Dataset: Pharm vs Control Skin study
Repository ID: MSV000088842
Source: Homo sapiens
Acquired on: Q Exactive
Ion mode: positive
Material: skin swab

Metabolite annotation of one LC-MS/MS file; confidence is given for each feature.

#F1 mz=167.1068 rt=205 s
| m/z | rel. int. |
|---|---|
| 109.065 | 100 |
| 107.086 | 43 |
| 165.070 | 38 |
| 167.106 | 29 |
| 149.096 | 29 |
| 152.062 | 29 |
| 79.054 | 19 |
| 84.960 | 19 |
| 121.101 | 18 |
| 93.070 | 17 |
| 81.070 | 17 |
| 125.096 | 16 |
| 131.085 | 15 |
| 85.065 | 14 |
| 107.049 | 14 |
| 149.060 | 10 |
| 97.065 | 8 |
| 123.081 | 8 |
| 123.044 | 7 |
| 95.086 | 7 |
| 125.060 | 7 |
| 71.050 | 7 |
Composition C10H15O2+; not identified further.
Fragment ions: 71.050 C4H7O+ loss of C6H8O | 79.054 C6H7+ loss of C4H8O2 | 81.070 C6H9+ loss of C4H6O2 | 85.065 C5H9O+ loss of C5H6O | 93.070 C7H9+ loss of C3H6O2 | 95.086 C7H11+ loss of C3H4O2 | 97.065 C6H9O+ loss of C4H6O | 107.049 C7H7O+ loss of C3H8O | 107.086 C8H11+ loss of C2H4O2 | 109.065 C7H9O+ loss of C3H6O | 121.101 C9H13+ loss of CH2O2 | 123.044 C7H7O2+ loss of C3H8 | 123.081 C8H11O+ loss of C2H4O | 125.060 C7H9O2+ loss of C3H6 | 125.096 C8H13O+ loss of C2H2O | 131.085 C10H11+ loss of 2 H2O | 149.096 C10H13O+ loss of H2O | 167.106 C10H15O2+ precursor

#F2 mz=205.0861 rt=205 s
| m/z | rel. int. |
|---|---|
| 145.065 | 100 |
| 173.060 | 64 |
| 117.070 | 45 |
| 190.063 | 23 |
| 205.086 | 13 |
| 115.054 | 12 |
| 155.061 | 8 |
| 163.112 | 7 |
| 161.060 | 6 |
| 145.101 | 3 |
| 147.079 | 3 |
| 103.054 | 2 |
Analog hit: Sinapyl alcohol | COc1cc(C=CCO)cc(OC)c1O | [M+H-H2O]+ | delta +12.0000 | +C. That gives C12H13O3+. Treat the relationship as a lead only.
Fragment ions: 103.054 C8H7+ | 115.054 C9H7+ loss of C3H6O3 | 117.070 C9H9+ loss of C3H4O3 | 145.065 C10H9O+ loss of C2H4O2 | 161.060 C10H9O2+ loss of C2H4O | 173.060 C11H9O2+ loss of CH4O | 205.086 C12H13O3+ precursor

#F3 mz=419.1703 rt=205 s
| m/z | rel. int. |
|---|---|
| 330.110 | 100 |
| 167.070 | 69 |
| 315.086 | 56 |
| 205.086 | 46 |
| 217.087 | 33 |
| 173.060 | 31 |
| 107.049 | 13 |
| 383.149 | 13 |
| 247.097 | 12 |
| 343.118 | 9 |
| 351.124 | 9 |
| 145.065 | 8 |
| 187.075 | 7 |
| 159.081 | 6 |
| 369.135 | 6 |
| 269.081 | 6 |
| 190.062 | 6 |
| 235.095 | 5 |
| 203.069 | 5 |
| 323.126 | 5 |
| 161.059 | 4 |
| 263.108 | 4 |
Level 3: C22H26O8 | [M+H]+ | syringaresinol or isomer | COc1cc(C2OCC3C(c4cc(OC)c(O)c(OC)c4)OCC23)cc(OC)c1O.
Fragment ions: 107.049 C7H7O+ | 145.065 C10H9O+ | 167.070 C9H11O3+ | 173.060 C11H9O2+ | 187.075 C12H11O2+ | 205.086 C12H13O3+ | 217.087 C13H13O3+ | 247.097 C14H15O4+ | 315.086 C17H15O6+ | 330.110 C18H18O6+• | 343.118 C19H19O6+ loss of C3H8O2 | 351.124 C21H19O5+ loss of CH8O3

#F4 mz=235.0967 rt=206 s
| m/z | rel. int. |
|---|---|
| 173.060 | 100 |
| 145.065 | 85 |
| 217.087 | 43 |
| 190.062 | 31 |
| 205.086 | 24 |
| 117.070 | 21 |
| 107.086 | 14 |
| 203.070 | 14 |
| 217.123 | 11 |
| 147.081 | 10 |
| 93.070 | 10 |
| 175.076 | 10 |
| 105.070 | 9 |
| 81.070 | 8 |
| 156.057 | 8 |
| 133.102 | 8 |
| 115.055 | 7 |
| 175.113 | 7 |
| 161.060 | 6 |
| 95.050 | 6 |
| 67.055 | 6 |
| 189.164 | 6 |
Composition C13H15O4+; not identified further.
Fragment ions: 67.055 C5H7+ | 81.070 C6H9+ | 93.070 C7H9+ | 95.050 C6H7O+ | 105.070 C8H9+ | 107.086 C8H11+ | 115.055 C9H7+ | 117.070 C9H9+ | 133.102 C10H13+ | 145.065 C10H9O+ loss of C3H6O3 | 147.081 C10H11O+ loss of C3H4O3 | 161.060 C10H9O2+ loss of C3H6O2 | 173.060 C11H9O2+ loss of C2H6O2 | 175.076 C11H11O2+ loss of C2H4O2 | 190.062 C11H10O3+• | 203.070 C12H11O3+ loss of CH4O | 205.086 C12H13O3+ loss of CH2O | 217.087 C13H13O3+ loss of H2O

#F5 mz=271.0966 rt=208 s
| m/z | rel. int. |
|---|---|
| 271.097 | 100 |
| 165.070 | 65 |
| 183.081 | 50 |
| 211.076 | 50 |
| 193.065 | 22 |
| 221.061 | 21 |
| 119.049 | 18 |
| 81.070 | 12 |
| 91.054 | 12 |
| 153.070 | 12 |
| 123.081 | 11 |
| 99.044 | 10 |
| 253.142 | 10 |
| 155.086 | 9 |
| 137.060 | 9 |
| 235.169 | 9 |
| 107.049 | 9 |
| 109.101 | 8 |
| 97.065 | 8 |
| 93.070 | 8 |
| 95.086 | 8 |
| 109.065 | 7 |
C16H15O4+; most likely C16H14O4 as [M+H]+. No structure assigned. Class: Stilbenes.
Fragment ions: 81.070 C6H9+ | 91.054 C7H7+ | 93.070 C7H9+ | 97.065 C6H9O+ | 99.044 C5H7O2+ | 107.049 C7H7O+ | 109.065 C7H9O+ | 119.049 C8H7O+ | 123.081 C8H11O+ | 137.060 C8H9O2+ | 153.070 C12H9+ | 155.086 C12H11+ | 165.070 C13H9+ | 183.081 C13H11O+ loss of C3H4O3 | 193.065 C14H9O+ loss of C2H6O3 | 211.076 C14H11O2+ loss of C2H4O2 | 271.097 C16H15O4+ precursor
Chance of each structure for C16H14O4 [M+H]+: 0.12 COc1cc(C=Cc2ccc(O)c(C=O)c2)ccc1O | 0.05 COc1cc(C=Cc2ccc(O)cc2)cc(C=O)c1O (in silico) | 0.83 other

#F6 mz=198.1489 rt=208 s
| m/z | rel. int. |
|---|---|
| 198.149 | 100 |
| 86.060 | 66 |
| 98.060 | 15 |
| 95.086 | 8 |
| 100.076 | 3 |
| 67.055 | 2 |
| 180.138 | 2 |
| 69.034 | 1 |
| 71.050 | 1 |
Composition C11H20NO2+; not identified further. Class: Pyrrolidines.
Fragment ions: 86.060 C4H8NO+ | 95.086 C7H11+ | 98.060 C5H8NO+ | 100.076 C5H10NO+ loss of C6H10O | 198.149 C11H20NO2+ precursor

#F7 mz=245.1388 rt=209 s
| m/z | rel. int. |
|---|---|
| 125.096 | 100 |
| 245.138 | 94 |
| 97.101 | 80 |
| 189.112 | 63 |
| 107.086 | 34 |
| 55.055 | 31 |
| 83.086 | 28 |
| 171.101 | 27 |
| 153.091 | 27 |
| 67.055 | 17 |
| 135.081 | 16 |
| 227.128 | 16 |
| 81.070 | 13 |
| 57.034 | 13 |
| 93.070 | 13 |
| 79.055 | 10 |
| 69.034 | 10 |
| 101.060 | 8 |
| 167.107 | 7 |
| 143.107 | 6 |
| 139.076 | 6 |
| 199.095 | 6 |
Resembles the [M+H]+ spectrum of Diethyl 2-methyl-3-oxosuccinate (CCOC(=O)C(=O)C(C)C(=O)OCC, m/z 203.0914); the precursor differs by +C3H6. Formula C12H20O5, [M+H]+. The scaffold is a hypothesis.
Fragment ions: 55.055 C4H7+ | 57.034 C3H5O+ | 67.055 C5H7+ | 69.034 C4H5O+ | 79.055 C6H7+ | 81.070 C6H9+ | 83.086 C6H11+ | 93.070 C7H9+ | 97.101 C7H13+ | 107.086 C8H11+ | 125.096 C8H13O+ | 135.081 C9H11O+ | 153.091 C9H13O2+ loss of C3H8O3 | 171.101 C9H15O3+ loss of C3H6O2 | 189.112 C9H17O4+ loss of C3H4O | 245.138 C12H21O5+ precursor

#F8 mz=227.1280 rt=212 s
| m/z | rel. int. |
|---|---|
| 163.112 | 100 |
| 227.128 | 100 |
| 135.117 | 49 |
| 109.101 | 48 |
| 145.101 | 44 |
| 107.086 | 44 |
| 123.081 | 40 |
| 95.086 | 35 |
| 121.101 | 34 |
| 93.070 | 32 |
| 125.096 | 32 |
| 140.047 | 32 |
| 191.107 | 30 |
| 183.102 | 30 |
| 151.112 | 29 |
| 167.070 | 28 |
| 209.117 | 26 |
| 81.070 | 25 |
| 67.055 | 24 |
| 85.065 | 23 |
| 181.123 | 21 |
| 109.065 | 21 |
Composition C12H19O4+; not identified further.
Fragment ions: 67.055 C5H7+ | 81.070 C6H9+ | 85.065 C5H9O+ | 93.070 C7H9+ | 95.086 C7H11+ | 107.086 C8H11+ | 109.065 C7H9O+ | 109.101 C8H13+ | 121.101 C9H13+ | 123.081 C8H11O+ | 125.096 C8H13O+ | 135.117 C10H15+ loss of C2H4O4 | 140.047 C7H8O3+• | 145.101 C11H13+ loss of CH6O4 | 151.112 C10H15O+ loss of C2H4O3 | 163.112 C11H15O+ loss of CH2O2 + H2O | 167.070 C9H11O3+ loss of C3H8O | 181.123 C11H17O2+ loss of CH2O2 | 183.102 C10H15O3+ loss of C2H4O | 191.107 C12H15O2+ loss of 2 H2O | 209.117 C12H17O3+ loss of H2O | 227.128 C12H19O4+ precursor

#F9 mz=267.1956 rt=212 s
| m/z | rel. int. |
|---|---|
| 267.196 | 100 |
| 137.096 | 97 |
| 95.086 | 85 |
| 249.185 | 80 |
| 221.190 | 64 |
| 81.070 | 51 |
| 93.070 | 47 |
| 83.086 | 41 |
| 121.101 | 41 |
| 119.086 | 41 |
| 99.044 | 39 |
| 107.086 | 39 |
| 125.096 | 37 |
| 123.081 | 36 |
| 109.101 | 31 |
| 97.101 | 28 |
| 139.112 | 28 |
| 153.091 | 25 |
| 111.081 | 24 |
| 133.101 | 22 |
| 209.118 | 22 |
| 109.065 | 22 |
C16H27O3+; most likely C16H26O3 as [M+H]+. No structure assigned.
Fragment ions: 81.070 C6H9+ | 83.086 C6H11+ | 93.070 C7H9+ | 95.086 C7H11+ | 97.101 C7H13+ | 99.044 C5H7O2+ | 107.086 C8H11+ | 109.065 C7H9O+ | 109.101 C8H13+ | 111.081 C7H11O+ | 119.086 C9H11+ | 121.101 C9H13+ | 123.081 C8H11O+ | 125.096 C8H13O+ | 133.101 C10H13+ | 137.096 C9H13O+ | 139.112 C9H15O+ | 153.091 C9H13O2+ | 209.118 C12H17O3+ loss of C4H10 | 221.190 C15H25O+ loss of CH2O2 | 249.185 C16H25O2+ loss of H2O | 267.196 C16H27O3+ precursor
Chance of each structure for C16H26O3 [M+H]+: 0.12 9-(5-propylfuran-2-yl)nonanoic acid, CCCc1ccc(CCCCCCCCC(=O)O)o1 | 0.12 5-Butyl-2-furanoctanoic acid, CCCCc1ccc(CCCCCCCC(=O)O)o1 | 0.76 other

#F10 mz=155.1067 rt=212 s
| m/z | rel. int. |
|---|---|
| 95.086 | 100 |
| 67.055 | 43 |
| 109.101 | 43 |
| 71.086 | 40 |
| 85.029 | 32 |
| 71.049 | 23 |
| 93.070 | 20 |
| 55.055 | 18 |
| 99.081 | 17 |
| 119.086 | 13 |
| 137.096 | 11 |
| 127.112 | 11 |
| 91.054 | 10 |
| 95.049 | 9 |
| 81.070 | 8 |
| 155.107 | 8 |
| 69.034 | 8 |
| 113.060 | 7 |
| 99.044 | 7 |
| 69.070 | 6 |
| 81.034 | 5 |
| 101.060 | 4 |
Composition C9H15O2+; not identified further.
Fragment ions: 55.055 C4H7+ | 67.055 C5H7+ loss of C4H8O2 | 69.034 C4H5O+ loss of C5H10O | 69.070 C5H9+ loss of C4H6O2 | 71.049 C4H7O+ loss of C5H8O | 71.086 C5H11+ loss of C4H4O2 | 81.034 C5H5O+ loss of C4H10O | 81.070 C6H9+ loss of C3H6O2 | 85.029 C4H5O2+ loss of C5H10 | 91.054 C7H7+ loss of C2H8O2 | 93.070 C7H9+ loss of C2H6O2 | 95.049 C6H7O+ loss of C3H8O | 95.086 C7H11+ loss of C2H4O2 | 99.044 C5H7O2+ loss of C4H8 | 99.081 C6H11O+ loss of C3H4O | 101.060 C5H9O2+ loss of C4H6 | 109.101 C8H13+ loss of CH2O2 | 113.060 C6H9O2+ loss of C3H6 | 119.086 C9H11+ loss of 2 H2O | 127.112 C8H15O+ loss of CO | 137.096 C9H13O+ loss of H2O | 155.107 C9H15O2+ precursor

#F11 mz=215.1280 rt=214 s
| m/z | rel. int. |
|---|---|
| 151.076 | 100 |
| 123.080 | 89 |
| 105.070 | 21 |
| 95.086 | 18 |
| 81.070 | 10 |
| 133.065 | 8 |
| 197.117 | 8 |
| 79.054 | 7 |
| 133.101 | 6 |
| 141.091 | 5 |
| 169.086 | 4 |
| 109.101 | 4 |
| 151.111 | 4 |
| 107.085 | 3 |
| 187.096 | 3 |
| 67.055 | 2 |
Composition C11H19O4+; not identified further. Class: Fatty Acyls.
Fragment ions: 79.054 C6H7+ | 81.070 C6H9+ | 95.086 C7H11+ | 105.070 C8H9+ | 123.080 C8H11O+ loss of C3H8O3 | 133.065 C9H9O+ loss of C2H10O3 | 133.101 C10H13+ loss of CH6O4 | 141.091 C8H13O2+ loss of C3H6O2 | 151.076 C9H11O2+ loss of C2H8O2 | 169.086 C9H13O3+ loss of C2H6O | 197.117 C11H17O3+ loss of H2O

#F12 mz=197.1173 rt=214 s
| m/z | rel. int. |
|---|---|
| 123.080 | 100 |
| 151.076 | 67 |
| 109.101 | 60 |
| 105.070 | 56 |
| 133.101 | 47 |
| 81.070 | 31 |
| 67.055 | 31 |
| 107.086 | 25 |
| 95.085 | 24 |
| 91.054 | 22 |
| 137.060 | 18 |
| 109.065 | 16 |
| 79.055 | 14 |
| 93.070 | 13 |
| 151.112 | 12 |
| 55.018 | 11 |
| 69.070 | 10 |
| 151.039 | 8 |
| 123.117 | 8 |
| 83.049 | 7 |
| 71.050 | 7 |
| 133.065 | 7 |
Composition C11H17O3+; not identified further.
Fragment ions: 55.018 C3H3O+ | 67.055 C5H7+ | 69.070 C5H9+ | 71.050 C4H7O+ | 79.055 C6H7+ | 81.070 C6H9+ | 83.049 C5H7O+ | 91.054 C7H7+ | 93.070 C7H9+ | 95.085 C7H11+ | 105.070 C8H9+ loss of C3H8O3 | 107.086 C8H11+ loss of C3H6O3 | 109.065 C7H9O+ loss of C4H8O2 | 109.101 C8H13+ loss of C3H4O3 | 123.080 C8H11O+ loss of C3H6O2 | 123.117 C9H15+ loss of C2H2O3 | 133.065 C9H9O+ loss of C2H8O2 | 133.101 C10H13+ loss of CH2O2 + H2O | 137.060 C8H9O2+ loss of C3H8O | 151.076 C9H11O2+ loss of C2H6O | 151.112 C10H15O+ loss of CH2O2

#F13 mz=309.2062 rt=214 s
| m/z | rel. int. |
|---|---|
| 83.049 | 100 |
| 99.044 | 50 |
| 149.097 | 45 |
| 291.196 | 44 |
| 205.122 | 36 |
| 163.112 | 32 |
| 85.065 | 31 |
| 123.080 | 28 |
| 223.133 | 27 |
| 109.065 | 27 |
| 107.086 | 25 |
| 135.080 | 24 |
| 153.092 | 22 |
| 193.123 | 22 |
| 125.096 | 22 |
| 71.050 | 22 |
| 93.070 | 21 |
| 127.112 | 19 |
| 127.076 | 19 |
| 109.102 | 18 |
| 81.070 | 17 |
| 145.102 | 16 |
Composition C18H29O4+; not identified further.
Fragment ions: 71.050 C4H7O+ | 81.070 C6H9+ | 83.049 C5H7O+ | 85.065 C5H9O+ | 93.070 C7H9+ | 99.044 C5H7O2+ | 107.086 C8H11+ | 109.065 C7H9O+ | 109.102 C8H13+ | 123.080 C8H11O+ | 125.096 C8H13O+ | 127.076 C7H11O2+ | 127.112 C8H15O+ | 135.080 C9H11O+ | 145.102 C11H13+ | 149.097 C10H13O+ | 153.092 C9H13O2+ | 163.112 C11H15O+ | 193.123 C12H17O2+ | 205.122 C13H17O2+ | 223.133 C13H19O3+ loss of C5H10O | 291.196 C18H27O3+ loss of H2O

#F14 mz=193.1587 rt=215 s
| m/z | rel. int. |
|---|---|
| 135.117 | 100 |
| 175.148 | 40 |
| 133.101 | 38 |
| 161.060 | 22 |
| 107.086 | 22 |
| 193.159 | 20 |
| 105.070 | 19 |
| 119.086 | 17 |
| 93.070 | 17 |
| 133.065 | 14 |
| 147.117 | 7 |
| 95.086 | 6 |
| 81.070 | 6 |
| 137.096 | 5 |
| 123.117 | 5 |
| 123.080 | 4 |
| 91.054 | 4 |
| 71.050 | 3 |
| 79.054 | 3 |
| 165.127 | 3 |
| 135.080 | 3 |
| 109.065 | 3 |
C13H21O+; most likely C13H20O as [M+H]+. No structure assigned.
Fragment ions: 81.070 C6H9+ | 93.070 C7H9+ | 95.086 C7H11+ loss of C6H10O | 105.070 C8H9+ loss of C5H12O | 107.086 C8H11+ loss of C5H10O | 119.086 C9H11+ loss of C4H10O | 123.117 C9H15+ loss of C4H6O | 133.101 C10H13+ loss of C3H8O | 135.117 C10H15+ loss of C3H6O | 137.096 C9H13O+ loss of C4H8 | 147.117 C11H15+ loss of C2H6O | 175.148 C13H19+ loss of H2O | 193.159 C13H21O+ precursor
Chance of each structure for C13H20O [M+H]+: 0.07 Ionone, CC(=O)C=CC1C(C)=CCCC1(C)C | 0.05 1-(3-methyl-6-prop-1-en-2-ylcyclohex-2-en-1-yl)propan-2-one, C=C(C)C1CCC(C)=CC1CC(C)=O | 0.04 pseudoionone, CC(=O)C=CC=C(C)CCC=C(C)C | 0.84 other

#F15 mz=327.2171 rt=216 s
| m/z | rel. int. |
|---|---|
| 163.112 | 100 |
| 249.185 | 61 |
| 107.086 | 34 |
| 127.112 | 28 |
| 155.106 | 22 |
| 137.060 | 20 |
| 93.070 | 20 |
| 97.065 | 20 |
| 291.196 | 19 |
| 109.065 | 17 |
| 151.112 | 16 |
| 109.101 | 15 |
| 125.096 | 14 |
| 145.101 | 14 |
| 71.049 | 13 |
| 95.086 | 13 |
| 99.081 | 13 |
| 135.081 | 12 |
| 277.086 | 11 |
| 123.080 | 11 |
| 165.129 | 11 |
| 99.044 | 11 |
Composition C18H31O5+; not identified further.
Fragment ions: 71.049 C4H7O+ | 93.070 C7H9+ | 95.086 C7H11+ | 97.065 C6H9O+ | 99.044 C5H7O2+ | 99.081 C6H11O+ | 107.086 C8H11+ | 109.065 C7H9O+ | 109.101 C8H13+ | 123.080 C8H11O+ | 125.096 C8H13O+ | 127.112 C8H15O+ | 135.081 C9H11O+ | 137.060 C8H9O2+ | 145.101 C11H13+ | 151.112 C10H15O+ | 155.106 C9H15O2+ | 163.112 C11H15O+ | 249.185 C16H25O2+ loss of C2H6O3 | 291.196 C18H27O3+ loss of 2 H2O

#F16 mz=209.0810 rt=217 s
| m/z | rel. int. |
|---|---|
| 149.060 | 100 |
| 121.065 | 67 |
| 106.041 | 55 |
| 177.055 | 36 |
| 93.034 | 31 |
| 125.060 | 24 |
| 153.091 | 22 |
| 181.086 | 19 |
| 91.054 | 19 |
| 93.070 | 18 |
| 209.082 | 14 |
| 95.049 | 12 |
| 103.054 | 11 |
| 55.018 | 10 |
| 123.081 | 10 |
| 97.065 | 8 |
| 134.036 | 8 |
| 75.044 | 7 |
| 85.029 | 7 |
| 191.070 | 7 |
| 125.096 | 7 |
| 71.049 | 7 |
Composition C11H13O4+; not identified further.
Fragment ions: 55.018 C3H3O+ | 71.049 C4H7O+ | 75.044 C3H7O2+ | 85.029 C4H5O2+ | 91.054 C7H7+ | 93.034 C6H5O+ | 93.070 C7H9+ | 95.049 C6H7O+ | 97.065 C6H9O+ | 103.054 C8H7+ | 106.041 C7H6O+• | 121.065 C8H9O+ loss of C3H4O3 | 123.081 C8H11O+ loss of C3H2O3 | 125.060 C7H9O2+ loss of C4H4O2 | 125.096 C8H13O+ loss of C3O3 | 149.060 C9H9O2+ loss of C2H4O2 | 153.091 C9H13O2+ loss of C2O2 | 177.055 C10H9O3+ loss of CH4O | 181.086 C10H13O3+ loss of CO | 191.070 C11H11O3+ loss of H2O | 209.082 C11H13O4+ precursor

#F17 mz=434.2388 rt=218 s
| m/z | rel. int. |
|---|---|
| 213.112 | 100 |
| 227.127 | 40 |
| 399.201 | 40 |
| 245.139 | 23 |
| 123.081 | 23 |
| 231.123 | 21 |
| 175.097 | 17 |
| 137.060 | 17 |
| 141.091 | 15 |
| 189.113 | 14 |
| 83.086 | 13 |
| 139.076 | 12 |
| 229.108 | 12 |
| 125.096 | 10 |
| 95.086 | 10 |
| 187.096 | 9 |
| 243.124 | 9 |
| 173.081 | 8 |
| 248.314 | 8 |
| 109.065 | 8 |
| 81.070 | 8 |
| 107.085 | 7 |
C20H36NO9+; most likely C20H32O9 as [M+NH4]+. No structure assigned.
Fragment ions: 81.070 C6H9+ | 83.086 C6H11+ | 95.086 C7H11+ | 107.085 C8H11+ | 109.065 C7H9O+ | 123.081 C8H11O+ | 125.096 C8H13O+ | 137.060 C8H9O2+ | 139.076 C8H11O2+ | 141.091 C8H13O2+ | 173.081 C8H13O4+ | 175.097 C8H15O4+ | 187.096 C9H15O4+ | 189.113 C9H17O4+ | 213.112 C11H17O4+ | 227.127 C12H19O4+ | 229.108 C11H17O5+ | 231.123 C11H19O5+ | 245.139 C12H21O5+ | 399.201 C20H31O8+ loss of H2O + NH3

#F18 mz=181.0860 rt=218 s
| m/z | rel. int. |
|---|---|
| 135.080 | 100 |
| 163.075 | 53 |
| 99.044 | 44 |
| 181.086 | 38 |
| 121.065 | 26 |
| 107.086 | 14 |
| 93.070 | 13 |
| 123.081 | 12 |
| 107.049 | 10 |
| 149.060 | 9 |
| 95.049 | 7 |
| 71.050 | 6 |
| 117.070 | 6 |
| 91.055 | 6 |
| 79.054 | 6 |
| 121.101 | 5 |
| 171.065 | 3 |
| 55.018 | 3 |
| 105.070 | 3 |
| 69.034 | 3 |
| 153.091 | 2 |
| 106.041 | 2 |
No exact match. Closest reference: Phloroglucinol, Oc1cc(O)cc(O)c1 ([M+H]+ 127.0390), shifted by +54.0470 (+C4H6). That gives C10H12O3 ([M+H]+). The scaffold is a hypothesis. Co-elutes with F16, which gives this ion as a fragment: possibly formed in the source.
Fragment ions: 71.050 C4H7O+ | 99.044 C5H7O2+ loss of C5H6O | 107.086 C8H11+ loss of C2H2O3 | 121.065 C8H9O+ loss of C2H4O2 | 135.080 C9H11O+ loss of CH2O2 | 153.091 C9H13O2+ loss of CO | 163.075 C10H11O2+ loss of H2O | 181.086 C10H13O3+ precursor

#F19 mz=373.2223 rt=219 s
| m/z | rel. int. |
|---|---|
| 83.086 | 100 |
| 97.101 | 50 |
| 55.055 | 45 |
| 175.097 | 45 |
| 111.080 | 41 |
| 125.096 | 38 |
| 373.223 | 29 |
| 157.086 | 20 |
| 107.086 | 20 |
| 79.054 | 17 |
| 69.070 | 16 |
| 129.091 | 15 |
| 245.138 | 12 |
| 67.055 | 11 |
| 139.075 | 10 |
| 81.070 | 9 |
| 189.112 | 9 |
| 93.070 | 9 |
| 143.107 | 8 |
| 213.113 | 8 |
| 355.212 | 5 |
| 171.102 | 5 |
Tentative composition C19H33O7+.
Fragment ions: 55.055 C4H7+ | 67.055 C5H7+ | 69.070 C5H9+ | 79.054 C6H7+ | 81.070 C6H9+ | 83.086 C6H11+ | 93.070 C7H9+ | 97.101 C7H13+ | 107.086 C8H11+ | 111.080 C7H11O+ | 125.096 C8H13O+ | 129.091 C7H13O2+ | 139.075 C8H11O2+ | 143.107 C8H15O2+ | 157.086 C8H13O3+ | 171.102 C9H15O3+ | 175.097 C8H15O4+ | 189.112 C9H17O4+ | 213.113 C11H17O4+ | 245.138 C12H21O5+ | 355.212 C19H31O6+ loss of H2O | 373.223 C19H33O7+ precursor

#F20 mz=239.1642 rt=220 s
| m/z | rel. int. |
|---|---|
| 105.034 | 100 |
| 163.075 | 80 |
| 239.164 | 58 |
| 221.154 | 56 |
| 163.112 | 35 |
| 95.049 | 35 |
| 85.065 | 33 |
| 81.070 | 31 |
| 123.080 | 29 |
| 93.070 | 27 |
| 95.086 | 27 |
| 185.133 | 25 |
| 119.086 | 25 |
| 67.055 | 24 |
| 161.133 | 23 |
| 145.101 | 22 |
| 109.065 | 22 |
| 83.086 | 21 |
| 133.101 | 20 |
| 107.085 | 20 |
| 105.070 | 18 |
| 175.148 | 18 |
C14H23O3+; most likely C14H22O3 as [M+H]+. No structure assigned.
Fragment ions: 67.055 C5H7+ | 81.070 C6H9+ | 83.086 C6H11+ | 85.065 C5H9O+ | 93.070 C7H9+ | 95.049 C6H7O+ | 95.086 C7H11+ | 105.034 C7H5O+ | 105.070 C8H9+ | 107.085 C8H11+ | 109.065 C7H9O+ | 119.086 C9H11+ | 123.080 C8H11O+ | 133.101 C10H13+ | 145.101 C11H13+ loss of C3H10O3 | 161.133 C12H17+ loss of C2H6O3 | 163.112 C11H15O+ loss of C3H8O2 | 175.148 C13H19+ loss of CH2O2 + H2O | 185.133 C14H17+ loss of 3 H2O | 221.154 C14H21O2+ loss of H2O | 239.164 C14H23O3+ precursor

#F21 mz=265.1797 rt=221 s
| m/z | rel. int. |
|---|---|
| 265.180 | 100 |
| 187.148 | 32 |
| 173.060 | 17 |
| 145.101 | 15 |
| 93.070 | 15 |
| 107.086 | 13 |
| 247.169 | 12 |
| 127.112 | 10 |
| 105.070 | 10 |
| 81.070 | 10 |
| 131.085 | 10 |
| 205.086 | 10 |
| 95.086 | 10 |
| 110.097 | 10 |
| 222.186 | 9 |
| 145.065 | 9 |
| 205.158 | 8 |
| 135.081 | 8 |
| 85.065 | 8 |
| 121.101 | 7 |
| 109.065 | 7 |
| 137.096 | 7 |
Composition C16H25O3+; not identified further.
Fragment ions: 81.070 C6H9+ | 85.065 C5H9O+ | 93.070 C7H9+ | 95.086 C7H11+ | 105.070 C8H9+ | 107.086 C8H11+ | 109.065 C7H9O+ | 121.101 C9H13+ | 127.112 C8H15O+ | 131.085 C10H11+ | 135.081 C9H11O+ | 137.096 C9H13O+ | 145.065 C10H9O+ | 145.101 C11H13+ | 187.148 C14H19+ loss of C2H6O3 | 205.158 C14H21O+ loss of C2H4O2 | 247.169 C16H23O2+ loss of H2O | 265.180 C16H25O3+ precursor

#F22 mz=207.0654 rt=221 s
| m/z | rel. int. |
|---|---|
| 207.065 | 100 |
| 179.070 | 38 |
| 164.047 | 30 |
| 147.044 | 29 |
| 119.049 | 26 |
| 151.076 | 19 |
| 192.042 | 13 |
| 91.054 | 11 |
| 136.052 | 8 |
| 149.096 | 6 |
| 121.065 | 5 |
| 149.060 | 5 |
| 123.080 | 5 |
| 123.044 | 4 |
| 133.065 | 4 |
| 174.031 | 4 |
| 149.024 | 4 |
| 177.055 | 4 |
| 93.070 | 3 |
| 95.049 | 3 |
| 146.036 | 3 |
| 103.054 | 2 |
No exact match. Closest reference: 3,4-Dimethoxycinnamic acid, COc1ccc(C=CC(=O)O)cc1OC ([M+H-H2O]+ 191.0703), shifted by +15.9949 (+O). Ion formula C11H11O4+. The scaffold is a hypothesis.
Fragment ions: 91.054 C7H7+ | 95.049 C6H7O+ | 103.054 C8H7+ | 119.049 C8H7O+ loss of C3H4O3 | 121.065 C8H9O+ loss of C3H2O3 | 123.044 C7H7O2+ loss of C4H4O2 | 133.065 C9H9O+ loss of C2H2O3 | 136.052 C8H8O2+• | 147.044 C9H7O2+ loss of C2H4O2 | 149.024 C8H5O3+ loss of C3H6O | 149.060 C9H9O2+ loss of C2H2O2 | 151.076 C9H11O2+ loss of C2O2 | 164.047 C9H8O3+• | 177.055 C10H9O3+ loss of CH2O | 179.070 C10H11O3+ loss of CO | 192.042 C10H8O4+• | 207.065 C11H11O4+ precursor

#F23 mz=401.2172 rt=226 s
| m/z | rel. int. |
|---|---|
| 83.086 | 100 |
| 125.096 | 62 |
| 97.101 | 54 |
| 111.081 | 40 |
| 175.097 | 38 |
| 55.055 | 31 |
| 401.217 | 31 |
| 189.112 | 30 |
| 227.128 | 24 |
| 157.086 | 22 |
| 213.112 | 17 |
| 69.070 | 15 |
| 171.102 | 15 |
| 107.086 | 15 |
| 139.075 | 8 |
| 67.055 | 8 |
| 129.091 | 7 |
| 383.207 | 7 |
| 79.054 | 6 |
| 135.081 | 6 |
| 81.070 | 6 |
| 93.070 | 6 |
Tentative composition C20H33O8+. May be an in-source fragment.
Fragment ions: 55.055 C4H7+ | 67.055 C5H7+ | 69.070 C5H9+ | 79.054 C6H7+ | 81.070 C6H9+ | 83.086 C6H11+ | 93.070 C7H9+ | 97.101 C7H13+ | 107.086 C8H11+ | 111.081 C7H11O+ | 125.096 C8H13O+ | 129.091 C7H13O2+ | 135.081 C9H11O+ | 139.075 C8H11O2+ | 157.086 C8H13O3+ | 171.102 C9H15O3+ | 175.097 C8H15O4+ | 189.112 C9H17O4+ | 213.112 C11H17O4+ | 227.128 C12H19O4+ | 383.207 C20H31O7+ loss of H2O | 401.217 C20H33O8+ precursor

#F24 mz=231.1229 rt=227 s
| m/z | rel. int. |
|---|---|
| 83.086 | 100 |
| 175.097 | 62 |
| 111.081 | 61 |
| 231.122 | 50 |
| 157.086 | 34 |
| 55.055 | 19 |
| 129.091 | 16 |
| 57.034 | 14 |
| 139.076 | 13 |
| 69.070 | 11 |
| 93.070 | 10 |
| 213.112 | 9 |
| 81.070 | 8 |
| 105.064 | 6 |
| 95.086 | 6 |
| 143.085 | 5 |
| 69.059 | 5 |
Composition C11H19O5+; not identified further.
Fragment ions: 55.055 C4H7+ | 57.034 C3H5O+ | 69.070 C5H9+ | 81.070 C6H9+ | 83.086 C6H11+ | 93.070 C7H9+ | 95.086 C7H11+ | 111.081 C7H11O+ | 129.091 C7H13O2+ | 139.076 C8H11O2+ loss of C3H8O3 | 157.086 C8H13O3+ loss of C3H6O2 | 175.097 C8H15O4+ loss of C3H4O | 213.112 C11H17O4+ loss of H2O | 231.122 C11H19O5+ precursor

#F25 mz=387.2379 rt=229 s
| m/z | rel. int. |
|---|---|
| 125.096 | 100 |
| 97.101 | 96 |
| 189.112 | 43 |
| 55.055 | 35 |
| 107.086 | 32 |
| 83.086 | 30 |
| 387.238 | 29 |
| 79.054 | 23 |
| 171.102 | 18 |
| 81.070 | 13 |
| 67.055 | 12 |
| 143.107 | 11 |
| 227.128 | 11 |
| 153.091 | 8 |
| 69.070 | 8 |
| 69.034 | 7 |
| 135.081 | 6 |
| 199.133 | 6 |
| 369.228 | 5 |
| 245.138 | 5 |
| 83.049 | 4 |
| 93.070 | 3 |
Composition C20H35O7+; not identified further.
Fragment ions: 55.055 C4H7+ | 67.055 C5H7+ | 69.034 C4H5O+ | 69.070 C5H9+ | 79.054 C6H7+ | 81.070 C6H9+ | 83.049 C5H7O+ | 83.086 C6H11+ | 97.101 C7H13+ | 107.086 C8H11+ | 125.096 C8H13O+ | 135.081 C9H11O+ | 143.107 C8H15O2+ | 153.091 C9H13O2+ | 171.102 C9H15O3+ | 189.112 C9H17O4+ | 199.133 C11H19O3+ | 227.128 C12H19O4+ | 245.138 C12H21O5+ | 369.228 C20H33O6+ loss of H2O | 387.238 C20H35O7+ precursor
